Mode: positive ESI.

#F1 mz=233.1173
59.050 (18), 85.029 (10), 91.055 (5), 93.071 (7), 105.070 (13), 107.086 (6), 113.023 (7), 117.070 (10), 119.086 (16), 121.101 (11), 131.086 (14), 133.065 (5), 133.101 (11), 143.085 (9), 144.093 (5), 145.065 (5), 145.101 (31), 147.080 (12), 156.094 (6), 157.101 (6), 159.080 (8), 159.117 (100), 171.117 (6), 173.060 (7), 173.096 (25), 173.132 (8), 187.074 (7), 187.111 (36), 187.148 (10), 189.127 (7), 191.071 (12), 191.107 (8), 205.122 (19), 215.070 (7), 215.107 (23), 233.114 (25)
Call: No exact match. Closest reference: parthenolide, C=C1C(=O)OC2C1CCC(C)=CCCC1(C)OC21 ([M+H-H2O]+ 231.1380), shifted by +1.9793 (+O -CH2). 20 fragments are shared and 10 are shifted. Ion formula C14H17O3+. The link is tentative. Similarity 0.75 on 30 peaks. tR 4.5 min.
Annotated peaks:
m/z 215.107 C14H15O2+ (loss of H2O)
m/z 205.122 C13H17O2+ (loss of CO)
m/z 191.107 C12H15O2+ (loss of C2H2O)
m/z 191.071 C11H11O3+ (loss of C3H6)
m/z 189.127 C13H17O+ (loss of CO2)
m/z 187.111 C13H15O+ (loss of CH2O2)
m/z 173.096 C12H13O+ (loss of C2H4O2)
m/z 173.060 C11H9O2+ (loss of C3H8O)
m/z 171.117 C13H15+ (loss of CH2O3)
m/z 159.117 C12H15+ (loss of C2H2O3)
m/z 159.080 C11H11O+ (loss of C3H6O2)
m/z 157.101 C12H13+ (loss of C2H4O3)
m/z 147.080 C10H11O+ (loss of C4H6O2)
m/z 145.101 C11H13+ (loss of C3H4O3)
m/z 145.065 C10H9O+ (loss of C4H8O2)
m/z 143.085 C11H11+ (loss of C3H6O3)
m/z 133.101 C10H13+
m/z 133.065 C9H9O+
m/z 131.086 C10H11+
m/z 121.101 C9H13+
m/z 119.086 C9H11+
m/z 117.070 C9H9+
m/z 107.086 C8H11+
m/z 105.070 C8H9+
m/z 93.071 C7H9+
m/z 91.055 C7H7+

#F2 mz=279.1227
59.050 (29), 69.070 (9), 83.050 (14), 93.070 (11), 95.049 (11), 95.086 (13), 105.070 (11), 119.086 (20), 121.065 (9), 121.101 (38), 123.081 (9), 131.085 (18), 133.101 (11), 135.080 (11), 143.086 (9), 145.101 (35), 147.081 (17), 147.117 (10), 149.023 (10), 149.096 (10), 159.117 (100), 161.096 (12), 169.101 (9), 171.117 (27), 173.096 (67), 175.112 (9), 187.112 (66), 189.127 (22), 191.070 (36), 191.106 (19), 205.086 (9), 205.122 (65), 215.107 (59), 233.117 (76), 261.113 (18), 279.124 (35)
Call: C15H19O5+; most likely C15H18O5 as [M+H]+. No structure assigned. Estimated probability 0.94. tR 4.5 min.
Annotated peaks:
m/z 279.124 precursor
m/z 261.113 C15H17O4+ (loss of H2O)
m/z 233.117 C14H17O3+ (loss of CH2O2)
m/z 215.107 C14H15O2+ (loss of CH2O2 + H2O)
m/z 205.122 C13H17O2+ (loss of C2H2O3)
m/z 205.086 C12H13O3+ (loss of C3H6O2)
m/z 191.106 C12H15O2+ (loss of C3H4O3)
m/z 191.070 C11H11O3+ (loss of C4H8O2)
m/z 189.127 C13H17O+ (loss of C2H2O4)
m/z 187.112 C13H15O+ (loss of C2H4O4)
m/z 175.112 C12H15O+
m/z 173.096 C12H13O+
m/z 171.117 C13H15+
m/z 169.101 C13H13+
m/z 161.096 C11H13O+
m/z 159.117 C12H15+
m/z 149.096 C10H13O+
m/z 149.023 C8H5O3+
m/z 147.117 C11H15+
m/z 147.081 C10H11O+
m/z 145.101 C11H13+
m/z 143.086 C11H11+
m/z 135.080 C9H11O+
m/z 133.101 C10H13+
m/z 131.085 C10H11+
m/z 123.081 C8H11O+
m/z 121.101 C9H13+
m/z 121.065 C8H9O+
m/z 119.086 C9H11+
m/z 105.070 C8H9+
m/z 95.086 C7H11+
m/z 95.049 C6H7O+
m/z 93.070 C7H9+
m/z 83.050 C5H7O+
m/z 69.070 C5H9+
m/z 59.050 C3H7O+

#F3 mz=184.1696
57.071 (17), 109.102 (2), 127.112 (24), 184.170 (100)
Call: Ion formula C11H22NO+; adduct and structure open. Estimated probability 1.00. tR 4.7 min.
Annotated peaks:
m/z 184.170 precursor
m/z 127.112 C8H15O+ (loss of C3H7N)
m/z 57.071 C4H9+

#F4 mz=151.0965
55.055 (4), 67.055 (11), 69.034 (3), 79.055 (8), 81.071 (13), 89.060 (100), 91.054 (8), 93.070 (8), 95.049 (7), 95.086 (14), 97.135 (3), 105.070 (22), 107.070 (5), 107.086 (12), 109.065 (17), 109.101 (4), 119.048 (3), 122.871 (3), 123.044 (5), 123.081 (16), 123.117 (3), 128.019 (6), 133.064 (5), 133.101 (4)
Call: Ion formula C6H15O4+; adduct and structure open. May be an in-source fragment. Estimated probability 1.00. tR 4.4 min.
Annotated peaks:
m/z 107.070 C4H11O3+ (loss of C2H4O)
m/z 89.060 C4H9O2+ (loss of C2H6O2)
m/z 79.055 C6H7+ (loss of H8O4)
m/z 67.055 C5H7+ (loss of CH8O4)

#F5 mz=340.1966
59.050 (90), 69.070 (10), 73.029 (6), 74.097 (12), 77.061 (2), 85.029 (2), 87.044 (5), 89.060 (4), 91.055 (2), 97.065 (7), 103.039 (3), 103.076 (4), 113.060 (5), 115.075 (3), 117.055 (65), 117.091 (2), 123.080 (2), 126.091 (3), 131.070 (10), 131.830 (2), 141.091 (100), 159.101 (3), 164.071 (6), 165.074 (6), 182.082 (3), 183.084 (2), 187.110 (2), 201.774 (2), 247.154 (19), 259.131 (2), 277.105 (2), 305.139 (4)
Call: C14H30NO8+; most likely C14H26O8 as [M+NH4]+. No structure assigned. Estimated probability 0.97. tR 4.6 min.
Annotated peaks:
m/z 247.154 C12H23O5+ (loss of C2H7NO3)
m/z 164.071 C9H10NO2+
m/z 141.091 C8H13O2+
m/z 131.070 C6H11O3+
m/z 117.055 C5H9O3+
m/z 113.060 C6H9O2+
m/z 97.065 C6H9O+
m/z 87.044 C4H7O2+
m/z 73.029 C3H5O2+
m/z 69.070 C5H9+
m/z 59.050 C3H7O+

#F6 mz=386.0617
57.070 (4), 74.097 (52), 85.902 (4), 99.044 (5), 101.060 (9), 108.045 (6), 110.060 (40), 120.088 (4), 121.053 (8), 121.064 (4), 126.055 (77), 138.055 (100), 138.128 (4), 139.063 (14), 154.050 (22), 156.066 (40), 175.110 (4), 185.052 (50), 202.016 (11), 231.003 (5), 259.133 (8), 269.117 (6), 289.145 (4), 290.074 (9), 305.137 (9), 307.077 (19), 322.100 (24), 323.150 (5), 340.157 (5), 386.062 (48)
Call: C15H14F2N3O5S+; most likely C15H13F2N3O5S as [M+H]+. No structure assigned. Estimated probability 0.93. tR 4.5 min.
Annotated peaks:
m/z 386.062 precursor
m/z 322.100 C15H14F2N3O3+ (loss of O2S)
m/z 307.077 C14H11F2N3O3+•
m/z 290.074 C14H10F2N3O2+ (loss of CH4O3S)
m/z 185.052 C8H7F2N2O+
m/z 139.063 C7H9NO2+•
m/z 138.055 C7H8NO2+
m/z 126.055 C6H8NO2+
m/z 101.060 C5H9O2+
m/z 99.044 C5H7O2+
m/z 57.070 C4H9+
Structure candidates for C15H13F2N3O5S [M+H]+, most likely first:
COc1c(CS(=O)(=O)c2nc3ccc(OC(F)F)cc3[nH]2)[nH]ccc1=O (in silico) (18%)
none of these (82%)

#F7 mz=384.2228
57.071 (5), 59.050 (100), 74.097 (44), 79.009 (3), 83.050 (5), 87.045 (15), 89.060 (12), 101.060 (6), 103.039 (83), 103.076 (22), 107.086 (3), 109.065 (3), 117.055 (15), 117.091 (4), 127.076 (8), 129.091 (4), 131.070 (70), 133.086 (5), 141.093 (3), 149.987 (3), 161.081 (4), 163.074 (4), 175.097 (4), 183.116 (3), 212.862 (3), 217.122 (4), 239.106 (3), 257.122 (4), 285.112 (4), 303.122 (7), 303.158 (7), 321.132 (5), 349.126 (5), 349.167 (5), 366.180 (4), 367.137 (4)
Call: Ion formula C16H34NO9+; adduct and structure open. Class: Carboxylic acids and derivatives. Estimated probability 0.98. tR 4.6 min.
Annotated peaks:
m/z 133.086 C6H13O3+
m/z 131.070 C6H11O3+
m/z 129.091 C7H13O2+
m/z 127.076 C7H11O2+
m/z 117.091 C6H13O2+
m/z 117.055 C5H9O3+
m/z 103.076 C5H11O2+
m/z 103.039 C4H7O3+
m/z 101.060 C5H9O2+
m/z 89.060 C4H9O2+
m/z 87.045 C4H7O2+
m/z 83.050 C5H7O+
m/z 59.050 C3H7O+
m/z 57.071 C4H9+

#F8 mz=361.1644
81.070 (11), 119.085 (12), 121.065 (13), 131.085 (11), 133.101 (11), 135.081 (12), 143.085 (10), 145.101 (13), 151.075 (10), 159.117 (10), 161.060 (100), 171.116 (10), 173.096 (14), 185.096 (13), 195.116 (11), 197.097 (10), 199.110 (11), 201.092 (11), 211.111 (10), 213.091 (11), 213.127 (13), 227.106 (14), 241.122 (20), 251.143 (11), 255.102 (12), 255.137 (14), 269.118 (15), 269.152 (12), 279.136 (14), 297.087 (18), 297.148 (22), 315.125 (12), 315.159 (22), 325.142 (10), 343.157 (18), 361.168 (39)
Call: C20H25O6+; most likely C20H24O6 as [M+H]+. No structure assigned. Estimated probability 0.91. tR 4.7 min.
Annotated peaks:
m/z 361.168 precursor
m/z 315.159 C19H23O4+ (loss of CH2O2)
m/z 297.148 C19H21O3+ (loss of CH2O2 + H2O)
m/z 269.118 C17H17O3+ (loss of C3H8O3)
m/z 255.137 C17H19O2+
m/z 255.102 C16H15O3+
m/z 251.143 C18H19O+
m/z 241.122 C16H17O2+
m/z 227.106 C15H15O2+
m/z 213.127 C15H17O+
m/z 213.091 C14H13O2+
m/z 201.092 C13H13O2+
m/z 197.097 C14H13O+
m/z 185.096 C13H13O+
m/z 173.096 C12H13O+
m/z 161.060 C10H9O2+
m/z 159.117 C12H15+
m/z 151.075 C9H11O2+
m/z 145.101 C11H13+
m/z 143.085 C11H11+
m/z 135.081 C9H11O+
m/z 133.101 C10H13+
m/z 131.085 C10H11+
m/z 121.065 C8H9O+
m/z 119.085 C9H11+
m/z 81.070 C6H9+
Structure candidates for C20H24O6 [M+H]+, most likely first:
Triptolide, CC(C)C12OC1C1OC13C1(C)CCC4=C(COC4=O)C1CC1OC13C2O (17%)
Quassinol, CC1=C(O)C2OC3(O)C(=O)CC(C)C4CC5OC(=O)C=C1C5(C)C2C43C (4%)
none of these (79%)

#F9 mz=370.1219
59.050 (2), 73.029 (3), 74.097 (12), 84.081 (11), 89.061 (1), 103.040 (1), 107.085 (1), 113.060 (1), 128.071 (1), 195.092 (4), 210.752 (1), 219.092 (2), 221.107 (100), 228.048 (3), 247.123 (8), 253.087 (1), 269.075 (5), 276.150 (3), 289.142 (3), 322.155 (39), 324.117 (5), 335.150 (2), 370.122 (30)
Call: C19H20N3O3S+; most likely C19H19N3O3S as [M+H]+. No structure assigned. Class: Benzothiazepines. Estimated probability 0.96. tR 4.3 min.
Annotated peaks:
m/z 370.122 precursor
m/z 324.117 C18H18N3OS+ (loss of CH2O2)
m/z 322.155 C19H20N3O2+ (loss of OS)
m/z 269.075 C15H13N2OS+
m/z 247.123 C17H15N2+
m/z 221.107 C15H13N2+
m/z 84.081 C5H10N+
m/z 74.097 C4H12N+
Structure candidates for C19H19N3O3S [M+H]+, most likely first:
O=C(O)CN1CCN(C2=Nc3ccccc3S(=O)c3ccccc32)CC1 (in silico) (22%)
none of these (78%)

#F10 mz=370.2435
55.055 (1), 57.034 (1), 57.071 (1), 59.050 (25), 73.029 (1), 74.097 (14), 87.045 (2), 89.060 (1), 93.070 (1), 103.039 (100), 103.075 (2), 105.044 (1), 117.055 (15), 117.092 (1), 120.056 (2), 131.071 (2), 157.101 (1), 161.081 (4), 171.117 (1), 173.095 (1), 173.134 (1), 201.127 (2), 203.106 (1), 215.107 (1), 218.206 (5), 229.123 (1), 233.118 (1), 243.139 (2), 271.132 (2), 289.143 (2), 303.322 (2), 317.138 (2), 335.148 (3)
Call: C16H36NO8+; most likely C16H32O8 as [M+NH4]+. No structure assigned. Class: Carboxylic acids and derivatives. Estimated probability 0.95. tR 4.6 min.
Annotated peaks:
m/z 161.081 C7H13O4+
m/z 117.055 C5H9O3+
m/z 103.039 C4H7O3+
m/z 59.050 C3H7O+
Structure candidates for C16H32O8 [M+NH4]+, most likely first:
CC(C)(C)OC(=O)COCCOCCOCCOCCOCCO (19%)
none of these (81%)

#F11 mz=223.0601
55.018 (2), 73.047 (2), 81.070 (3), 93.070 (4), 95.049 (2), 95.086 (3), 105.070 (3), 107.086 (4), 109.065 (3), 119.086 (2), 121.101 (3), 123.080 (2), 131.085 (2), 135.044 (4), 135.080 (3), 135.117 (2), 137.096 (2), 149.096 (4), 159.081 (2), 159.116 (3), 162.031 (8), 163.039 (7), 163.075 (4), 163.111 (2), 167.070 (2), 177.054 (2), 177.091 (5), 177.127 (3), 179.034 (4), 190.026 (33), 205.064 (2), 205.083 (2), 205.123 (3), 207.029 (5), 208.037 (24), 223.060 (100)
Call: C11H11O5+; most likely C11H10O5 as [M+H]+. No structure assigned. Estimated probability 0.99. tR 4.4 min.
Annotated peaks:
m/z 223.060 precursor
m/z 208.037 C10H8O5+•
m/z 207.029 C10H7O5+ (loss of CH4)
m/z 190.026 C10H6O4+•
m/z 179.034 C9H7O4+ (loss of C2H4O)
m/z 177.054 C10H9O3+ (loss of CH2O2)
m/z 167.070 C9H11O3+ (loss of C2O2)
m/z 163.039 C9H7O3+ (loss of C2H4O2)
m/z 162.031 C9H6O3+•
m/z 135.080 C9H11O+ (loss of C2O4)
m/z 135.044 C8H7O2+ (loss of C3H4O3)
m/z 123.080 C8H11O+ (loss of C3O4)
m/z 109.065 C7H9O+
m/z 107.086 C8H11+
m/z 105.070 C8H9+
m/z 95.049 C6H7O+
m/z 93.070 C7H9+
m/z 55.018 C3H3O+
Structure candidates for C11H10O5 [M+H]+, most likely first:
Fraxidin, COc1cc2ccc(=O)oc2c(O)c1OC (6%)
Isofraxidin, COc1cc2ccc(=O)oc2c(OC)c1O (5%)
6-hydroxy-7,8-dimethoxycoumarin, COc1c(O)cc2ccc(=O)oc2c1OC (3%)
none of these (86%)

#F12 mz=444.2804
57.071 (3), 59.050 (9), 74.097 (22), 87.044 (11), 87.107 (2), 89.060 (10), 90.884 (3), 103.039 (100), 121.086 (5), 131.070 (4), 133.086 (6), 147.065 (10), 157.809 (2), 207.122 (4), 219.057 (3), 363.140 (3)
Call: Ion formula C19H42NO10+; adduct and structure open. Estimated probability 0.99. tR 4.4 min.
Annotated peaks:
m/z 147.065 C6H11O4+
m/z 133.086 C6H13O3+
m/z 121.086 C5H13O3+
m/z 103.039 C4H7O3+
m/z 89.060 C4H9O2+
m/z 87.044 C4H7O2+
m/z 59.050 C3H7O+

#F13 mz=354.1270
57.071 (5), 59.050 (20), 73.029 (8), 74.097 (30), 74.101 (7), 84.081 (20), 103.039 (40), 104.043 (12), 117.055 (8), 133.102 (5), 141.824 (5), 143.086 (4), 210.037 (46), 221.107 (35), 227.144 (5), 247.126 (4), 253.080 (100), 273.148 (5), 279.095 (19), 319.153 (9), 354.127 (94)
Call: C19H20N3O2S+; most likely C19H19N3O2S as [M+H]+. No structure assigned. Estimated probability 0.94. tR 4.6 min.
Annotated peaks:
m/z 354.127 precursor
m/z 279.095 C17H15N2S+ (loss of C2H5NO2)
m/z 253.080 C15H13N2S+
m/z 227.144 C16H19O+
m/z 221.107 C15H13N2+
m/z 210.037 C13H8NS+
m/z 143.086 C11H11+
m/z 133.102 C10H13+
m/z 84.081 C5H10N+
m/z 74.097 C4H12N+
m/z 73.029 C3H5O2+
m/z 59.050 C3H7O+
m/z 57.071 C4H9+
Structure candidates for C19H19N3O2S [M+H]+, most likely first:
O=C(O)CN1CCN(C2=Nc3ccccc3Sc3ccccc32)CC1 (in silico) (20%)
none of these (80%)

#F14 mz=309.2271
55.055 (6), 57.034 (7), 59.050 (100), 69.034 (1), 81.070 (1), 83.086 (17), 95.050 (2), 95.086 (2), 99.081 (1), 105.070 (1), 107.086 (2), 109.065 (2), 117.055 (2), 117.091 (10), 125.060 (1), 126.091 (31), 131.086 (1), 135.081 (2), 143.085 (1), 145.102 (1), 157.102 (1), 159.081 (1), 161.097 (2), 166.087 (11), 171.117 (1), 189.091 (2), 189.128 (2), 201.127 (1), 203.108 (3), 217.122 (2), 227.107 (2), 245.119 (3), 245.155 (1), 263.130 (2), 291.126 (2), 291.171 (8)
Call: C15H33O6+; most likely C15H32O6 as [M+H]+. No structure assigned. Class: Organooxygen compounds. Estimated probability 0.96. tR 4.5 min.
Annotated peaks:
m/z 117.091 C6H13O2+
m/z 83.086 C6H11+
m/z 59.050 C3H7O+
m/z 57.034 C3H5O+
m/z 55.055 C4H7+
Structure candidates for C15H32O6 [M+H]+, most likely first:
PPG (5), CC(O)COC(C)COC(C)COC(C)COC(C)CO (30%)
CC(O)COCC(C)OC(C)COCC(C)OC(C)CO (5%)
2-[2,3-bis(1-hydroxypropan-2-yloxy)hexoxy]propan-1-ol, CCCC(OC(C)CO)C(COC(C)CO)OC(C)CO (5%)
CC(O)COC(C)COCC(C)OCC(C)OCC(C)O (3%)
none of these (57%)

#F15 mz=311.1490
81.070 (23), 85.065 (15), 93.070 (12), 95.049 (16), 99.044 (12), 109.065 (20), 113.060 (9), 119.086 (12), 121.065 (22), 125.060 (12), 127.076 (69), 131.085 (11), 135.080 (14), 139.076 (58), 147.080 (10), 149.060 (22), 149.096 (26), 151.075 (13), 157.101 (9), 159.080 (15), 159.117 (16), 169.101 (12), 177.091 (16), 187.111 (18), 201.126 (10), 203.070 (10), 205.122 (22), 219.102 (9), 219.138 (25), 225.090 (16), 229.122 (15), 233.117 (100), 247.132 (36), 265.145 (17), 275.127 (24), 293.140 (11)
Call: C16H23O6+; most likely C16H22O6 as [M+H]+. No structure assigned. Estimated probability 0.91. tR 4.4 min.
Annotated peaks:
m/z 247.132 C15H19O3+ (loss of CH2O2 + H2O)
m/z 233.117 C14H17O3+ (loss of C2H6O3)
m/z 229.122 C15H17O2+ (loss of CH6O4)
m/z 225.090 C15H13O2+ (loss of CH10O4)
m/z 219.138 C14H19O2+ (loss of C2H4O4)
m/z 219.102 C13H15O3+ (loss of C3H8O3)
m/z 205.122 C13H17O2+
m/z 187.111 C13H15O+
m/z 177.091 C11H13O2+
m/z 169.101 C13H13+
m/z 159.117 C12H15+
m/z 159.080 C11H11O+
m/z 157.101 C12H13+
m/z 151.075 C9H11O2+
m/z 149.096 C10H13O+
m/z 149.060 C9H9O2+
m/z 147.080 C10H11O+
m/z 139.076 C8H11O2+
m/z 135.080 C9H11O+
m/z 131.085 C10H11+
m/z 127.076 C7H11O2+
m/z 125.060 C7H9O2+
m/z 121.065 C8H9O+
m/z 119.086 C9H11+
m/z 113.060 C6H9O2+
m/z 109.065 C7H9O+
m/z 99.044 C5H7O2+
m/z 95.049 C6H7O+
m/z 93.070 C7H9+
m/z 85.065 C5H9O+
m/z 81.070 C6H9+

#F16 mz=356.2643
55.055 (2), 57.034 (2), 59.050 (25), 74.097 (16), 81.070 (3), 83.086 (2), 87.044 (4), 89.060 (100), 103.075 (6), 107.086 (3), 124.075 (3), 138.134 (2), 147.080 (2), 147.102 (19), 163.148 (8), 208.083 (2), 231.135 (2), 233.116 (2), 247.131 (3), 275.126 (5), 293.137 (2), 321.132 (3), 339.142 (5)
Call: C16H38NO7+; most likely C16H34O7 as [M+NH4]+. No structure assigned. Estimated probability 0.96. tR 4.4 min.
Annotated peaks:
m/z 163.148 C12H19+
m/z 147.102 C7H15O3+
m/z 103.075 C5H11O2+
m/z 89.060 C4H9O2+
m/z 87.044 C4H7O2+
m/z 59.050 C3H7O+
Structure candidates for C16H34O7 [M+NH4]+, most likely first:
CC(O)COC(C)COC(C)COC(C)COCCOCCO (35%)
CC(CO)OCC(C)OCC(C)OCC(C)OCCOCCO (in silico) (13%)
CC(COCCO)OCC(C)OCC(C)OCC(C)OCCO (4%)
none of these (48%)

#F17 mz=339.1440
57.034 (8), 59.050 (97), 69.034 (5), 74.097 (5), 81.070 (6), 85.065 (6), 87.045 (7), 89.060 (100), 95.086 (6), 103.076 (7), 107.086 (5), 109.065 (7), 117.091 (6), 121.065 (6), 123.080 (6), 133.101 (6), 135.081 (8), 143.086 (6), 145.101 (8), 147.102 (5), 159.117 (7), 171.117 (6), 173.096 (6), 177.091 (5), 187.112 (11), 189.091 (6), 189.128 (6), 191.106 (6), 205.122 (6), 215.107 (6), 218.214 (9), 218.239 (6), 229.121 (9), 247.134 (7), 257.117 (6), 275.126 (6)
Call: C17H23O7+; most likely C17H22O7 as [M+H]+. No structure assigned. Estimated probability 0.92. tR 4.3 min.
Annotated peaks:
m/z 257.117 C16H17O3+ (loss of CH6O4)
m/z 215.107 C14H15O2+
m/z 205.122 C13H17O2+
m/z 191.106 C12H15O2+
m/z 189.128 C13H17O+
m/z 189.091 C12H13O2+
m/z 187.112 C13H15O+
m/z 177.091 C11H13O2+
m/z 173.096 C12H13O+
m/z 171.117 C13H15+
m/z 159.117 C12H15+
m/z 147.102 C7H15O3+
m/z 145.101 C11H13+
m/z 143.086 C11H11+
m/z 135.081 C9H11O+
m/z 133.101 C10H13+
m/z 123.080 C8H11O+
m/z 121.065 C8H9O+
m/z 117.091 C6H13O2+
m/z 109.065 C7H9O+
m/z 107.086 C8H11+
m/z 103.076 C5H11O2+
m/z 95.086 C7H11+
m/z 89.060 C4H9O2+
m/z 87.045 C4H7O2+
m/z 85.065 C5H9O+
m/z 81.070 C6H9+
m/z 69.034 C4H5O+
m/z 59.050 C3H7O+
m/z 57.034 C3H5O+

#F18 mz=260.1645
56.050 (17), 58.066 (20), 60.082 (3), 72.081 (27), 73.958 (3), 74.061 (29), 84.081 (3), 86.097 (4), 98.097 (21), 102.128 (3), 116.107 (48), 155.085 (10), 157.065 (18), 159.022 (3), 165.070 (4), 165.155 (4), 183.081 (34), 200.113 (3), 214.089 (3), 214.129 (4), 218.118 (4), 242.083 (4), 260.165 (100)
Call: C16H22NO2+; most likely C16H21NO2 as [M+H]+. No structure assigned. Estimated probability 0.99. tR 4.5 min.
Annotated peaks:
m/z 260.165 precursor
m/z 218.118 C13H16NO2+ (loss of C3H6)
m/z 183.081 C13H11O+ (loss of C3H11NO)
m/z 165.070 C13H9+ (loss of C3H13NO2)
m/z 157.065 C11H9O+
m/z 155.085 C12H11+
m/z 116.107 C6H14NO+
m/z 102.128 C6H16N+
m/z 98.097 C6H12N+
m/z 86.097 C5H12N+
m/z 84.081 C5H10N+
m/z 74.061 C3H8NO+
m/z 72.081 C4H10N+
m/z 60.082 C3H10N+
m/z 58.066 C3H8N+
m/z 56.050 C3H6N+

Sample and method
Source given for the study: environmental samples
Instrument: Q Exactive HF
Preparation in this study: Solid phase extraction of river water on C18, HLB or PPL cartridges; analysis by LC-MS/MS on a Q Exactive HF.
Extract: C18 solid phase extraction
Material: river water dissolved organic matter
Dataset: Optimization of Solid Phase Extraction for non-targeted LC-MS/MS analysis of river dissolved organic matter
